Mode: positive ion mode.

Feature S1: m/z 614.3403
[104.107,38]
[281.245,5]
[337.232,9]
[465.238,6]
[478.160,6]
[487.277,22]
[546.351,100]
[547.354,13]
No confident match or formula. tR 712 s.

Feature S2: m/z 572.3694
[86.096,6] C5H12N+
[104.107,100] C5H14NO+
[367.312,4]
[451.353,7] C24H52O5P+
[513.294,57] C25H47NaO7P+ (loss of C3H9N)
[514.299,8]
[572.369,87] C28H56NNaO7P+ (precursor)
Likely formula C28H56NO7P ([M+Na]+, ion C28H56NNaO7P+). tR 714 s.

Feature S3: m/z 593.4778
[67.054,16] C5H7+
[81.070,17] C6H9+
[95.086,17] C7H11+
[155.107,26] C9H15O2+
[171.100,17] C9H15O3+
[277.216,19] C18H29O2+
[279.231,42] C18H31O2+
[389.341,30] C26H45O2+
[403.355,26] C27H47O2+
[435.346,32] C27H47O4+
[539.442,28]
[557.458,70] C36H61O4+ (loss of 2 H2O)
[575.466,100] C36H63O5+ (loss of H2O)
[576.470,24]
Composition C36H65O6+; not identified further. tR 718 s.

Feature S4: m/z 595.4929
[121.101,14] C9H13+
[139.112,15] C9H15O+
[185.117,31] C10H17O3+
[263.237,13] C18H31O+
[277.215,15] C18H29O2+
[279.232,25] C18H31O2+
[391.357,53] C26H47O2+
[403.355,13] C27H47O2+
[405.372,27] C27H49O2+
[435.346,51] C27H47O4+
[559.471,100] C36H63O4+ (loss of 2 H2O)
[560.473,15]
[577.482,65] C36H65O5+ (loss of H2O)
[578.486,12]
Composition C36H67O6+; not identified further. tR 724 s.

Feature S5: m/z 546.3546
[86.096,14] C5H12N+
[104.107,99] C5H14NO+
[105.110,4]
[113.096,5]
[146.982,13] C2H5NaO4P+
[399.275,6]
[427.306,7]
[487.278,100] C23H45NaO7P+ (loss of C3H9N)
[488.282,14]
[546.351,92] C26H54NNaO7P+ (precursor)
[M+Na]+ of LPC 18:0, C26H54NO7P; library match, given at the level the spectrum supports. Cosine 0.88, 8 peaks. tR 724 s.

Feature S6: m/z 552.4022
[59.048,4] C3H7O+
[69.069,8] C5H9+
[101.059,4] C5H9O2+
[104.107,96] C5H14NO+
[111.042,5]
[125.059,8] C7H9O2+
[184.073,64] C5H15NO4P+
[185.075,7]
[265.220,5]
[484.345,5]
[534.391,23] C28H57NO6P+ (loss of H2O)
[552.402,100] C28H59NO7P+ (precursor)
Lipid: LPC 20:0 (C28H58NO7P, [M+H]+). tR 734 s.

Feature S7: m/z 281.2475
[43.054,27] C3H7+
[55.055,60] C4H7+
[57.070,100] C4H9+
[67.055,48] C5H7+
[69.070,66] C5H9+
[71.086,98] C5H11+
[81.070,77] C6H9+
[83.086,75] C6H11+
[85.101,29] C6H13+
[95.086,65] C7H11+
[97.101,24] C7H13+
[107.084,21] C8H11+
[109.100,39] C8H13+
[123.116,23] C9H15+
Composition C18H33O2+; not identified further. Likely class: Fatty Acyls. tR 738 s.

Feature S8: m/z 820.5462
[86.097,2] C5H12N+
[146.981,1] C2H5NaO4P+
[184.073,3]
[462.443,1]
[518.325,1] C26H49NO7P+
[637.478,12]
[705.244,1]
[743.462,1]
[761.471,17] C41H71NaO9P+ (loss of C3H9N)
[762.473,3]
[802.538,3]
[820.545,100] C44H80NNaO9P+ (precursor)
Likely formula C44H80NO9P ([M+Na]+, ion C44H80NNaO9P+). tR 739 s.

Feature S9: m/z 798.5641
[184.072,78] C5H15NO4P+
[314.808,4]
[739.479,5]
[780.551,100] C44H79NO8P+ (loss of H2O)
[781.556,38]
[M+H]+ of PC 36:4;O, C44H80NO9P. tR 740 s.

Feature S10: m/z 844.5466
[59.061,1]
[86.096,3] C5H12N+
[661.478,7]
[785.469,20] C43H71NaO9P+ (loss of C3H9N)
[786.473,2]
[844.544,100] C46H80NNaO9P+ (precursor)
[M+Na]+ of PC 38:6;O, C46H80NO9P. tR 753 s.

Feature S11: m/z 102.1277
[46.066,46] C2H8N+ (loss of C4H8)
[58.065,100] C3H8N+ (loss of C3H8)
[59.073,6]
[72.080,10] C4H10N+ (loss of C2H6)
[73.930,8]
[73.938,7]
[74.097,34] C4H12N+ (loss of C2H4)
[83.931,4]
[102.128,43] C6H16N+ (precursor)
Composition C6H16N+; not identified further. May be an in-source fragment. tR 757 s.

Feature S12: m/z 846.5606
[56.051,1]
[86.096,4] C5H12N+
[663.497,8]
[664.501,2]
[783.516,1]
[787.483,16] C43H73NaO9P+ (loss of C3H9N)
[788.490,2]
[846.560,100] C46H82NNaO9P+ (precursor)
[M+Na]+ of PC 38:5;O, C46H82NO9P. tR 759 s.

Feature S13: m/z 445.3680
[57.070,51] C4H9+
[69.070,44] C5H9+
[71.085,40] C5H11+
[81.070,30] C6H9+
[83.086,60] C6H11+
[95.086,27] C7H11+
[97.102,26] C7H13+
[107.084,23]
[135.116,23] C10H15+
[139.076,100] C8H11O2+
[165.053,27]
[165.092,22] C10H13O2+
[193.087,29]
[307.298,37] C21H39O+
Composition C29H49O3+; not identified further. tR 760 s.

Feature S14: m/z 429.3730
[57.070,16] C4H9+
[71.086,13] C5H11+
[85.101,8] C6H13+
[95.086,5] C7H11+
[149.096,7] C10H13O+
[163.112,22] C11H15O+
[165.091,100] C10H13O2+
[175.111,6] C12H15O+
[177.091,7] C11H13O2+
[191.106,9] C12H15O2+
[205.122,12] C13H17O2+
[219.138,11] C14H19O2+
[233.153,6] C15H21O2+
[429.372,59] C29H49O2+ (precursor)
Composition C29H49O2+; not identified further. tR 778 s.

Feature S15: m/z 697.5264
[86.096,4] C5H12N+
[146.981,2] C2H5NaO4P+
[514.458,13] C32H61NNaO2+
[638.450,39] C34H66NNaO6P+ (loss of C3H9N)
[639.453,6]
[697.524,100] C37H75N2NaO6P+ (precursor)
[M+Na]+ of SM 32:1;O2, C37H75N2O6P. tR 780 s.

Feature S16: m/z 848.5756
[86.097,3] C5H12N+
[184.075,1] C12H10NO+
[665.509,6]
[666.507,1]
[723.543,2] C44H77NaO4P+
[770.964,1]
[789.505,18] C43H75NaO9P+ (loss of C3H9N)
[790.507,3]
[793.487,1]
[848.576,100] C46H84NNaO9P+ (precursor)
[M+Na]+ of PC 38:4;O, C46H84NO9P. tR 782 s.

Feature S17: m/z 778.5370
[184.074,100] C5H15NO4P+
[711.541,33]
[778.537,84] C44H77NO8P+ (precursor)
PC 36:6, C44H76NO8P, [M+H]+; phosphatidylcholine by its class-specific fragments. tR 789 s.

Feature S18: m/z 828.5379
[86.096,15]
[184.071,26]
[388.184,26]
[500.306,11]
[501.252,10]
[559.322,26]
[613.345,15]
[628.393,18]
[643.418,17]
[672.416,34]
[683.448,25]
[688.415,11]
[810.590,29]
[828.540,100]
Unassigned. tR 790 s.

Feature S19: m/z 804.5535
[184.074,87] C5H15NO4P+
[804.551,100] C46H79NO8P+ (precursor)
Level 3: PC 38:7 | C46H78NO8P | [M+H]+. tR 793 s.

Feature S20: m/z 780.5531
[184.073,100] C5H15NO4P+
[780.552,93] C44H79NO8P+ (precursor)
Likely formula C44H78NO8P ([M+H]+, ion C44H79NO8P+). tR 799 s.

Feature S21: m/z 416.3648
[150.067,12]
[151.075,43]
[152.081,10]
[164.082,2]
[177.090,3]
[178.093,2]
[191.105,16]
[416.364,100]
No annotation. tR 799 s.

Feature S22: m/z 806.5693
[184.074,94] C5H15NO4P+
[806.571,100] C46H81NO8P+ (precursor)
[M+H]+ of PC 38:6, C46H80NO8P. tR 809 s.

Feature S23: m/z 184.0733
[45.034,8] C2H5O+
[60.081,24] C3H10N+
[71.073,9]
[86.097,100] C5H12N+ (loss of H3PO4)
[98.984,13] H4O4P+ (loss of C5H11N)
[125.000,72] C2H6O4P+ (loss of C3H9N)
[166.062,7] C5H13NO3P+ (loss of H2O)
[184.075,23] C5H15NO4P+ (precursor)
Composition C5H15NO4P+; not identified further. May be an in-source fragment. tR 809 s.

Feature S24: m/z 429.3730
[71.086,22] C5H11+
[83.085,24] C6H11+
[157.137,9]
[163.110,28]
[164.083,35] C10H12O2+•
[165.090,100] C10H13O2+
[173.090,8]
[179.103,11]
[205.120,37]
[233.149,13]
[261.184,13] C17H25O2+
[289.209,14]
[303.234,12]
[429.373,79] C29H49O2+ (precursor)
Composition C29H49O2+; not identified further. tR 824 s.

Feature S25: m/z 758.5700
[184.074,100] C5H15NO4P+
[758.569,92] C42H81NO8P+ (precursor)
Likely formula C42H80NO8P ([M+H]+, ion C42H81NO8P+). Likely class: Glycerophospholipids. tR 825 s.

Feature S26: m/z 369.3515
[81.070,32] C6H9+
[83.087,25]
[95.085,30] C7H11+
[109.101,22] C8H13+
[111.116,20] C8H15+
[135.116,38] C10H15+
[147.116,54] C11H15+
[149.133,23] C11H17+
[161.132,86] C12H17+
[175.148,28] C13H19+
[189.164,19] C14H21+
[203.179,20] C15H23+
[215.179,18] C16H23+
[369.351,100] C27H45+ (precursor)
Composition C27H45+; not identified further. tR 829 s.

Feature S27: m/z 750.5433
[44.050,9] C2H6N+
[81.070,5] C6H9+
[203.179,8] C15H23+
[361.273,100] C23H37O3+
[362.275,8]
[387.290,8] C25H39O3+
[390.277,50]
[391.278,5]
[484.282,6] C25H43NO6P+
[609.521,24]
[610.528,5]
[750.542,21] C43H77NO7P+ (precursor)
Likely formula C43H76NO7P ([M+H]+, ion C43H77NO7P+). Likely class: Glycerophospholipids. tR 836 s.

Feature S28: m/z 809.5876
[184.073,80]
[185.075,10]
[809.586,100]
No annotation. tR 838 s.

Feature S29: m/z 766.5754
[184.073,100] C5H15NO4P+
[766.574,84] C44H81NO7P+ (precursor)
Composition C44H81NO7P+; not identified further. Likely class: Glycerophospholipids. tR 841 s.

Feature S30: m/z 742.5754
[184.072,100] C5H15NO4P+
[742.573,67] C42H81NO7P+ (precursor)
Level 3: PC O-34:3 | C42H80NO7P | [M+H]+. tR 851 s.

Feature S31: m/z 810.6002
[184.073,87] C5H15NO4P+
[810.600,100] C46H85NO8P+ (precursor)
[M+H]+ of PC 38:4, C46H84NO8P. tR 852 s.

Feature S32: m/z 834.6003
[184.074,71] C5H15NO4P+
[834.601,100] C48H85NO8P+ (precursor)
[M+H]+ of PC 40:6, C48H84NO8P. tR 862 s.

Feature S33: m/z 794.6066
[184.073,100] C5H15NO4P+
[794.606,94] C46H85NO7P+ (precursor)
[M+H]+ of PC O-38:5, C46H84NO7P (rule-based lipid annotation). tR 865 s.

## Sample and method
Species: Homo sapiens
MS platform: 6545 Q-TOF LC/MS
Sample: method: reversed-phase LC; dose: 5 uL injection
Study: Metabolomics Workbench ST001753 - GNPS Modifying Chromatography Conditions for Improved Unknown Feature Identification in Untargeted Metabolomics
Tags: GNPS
Repository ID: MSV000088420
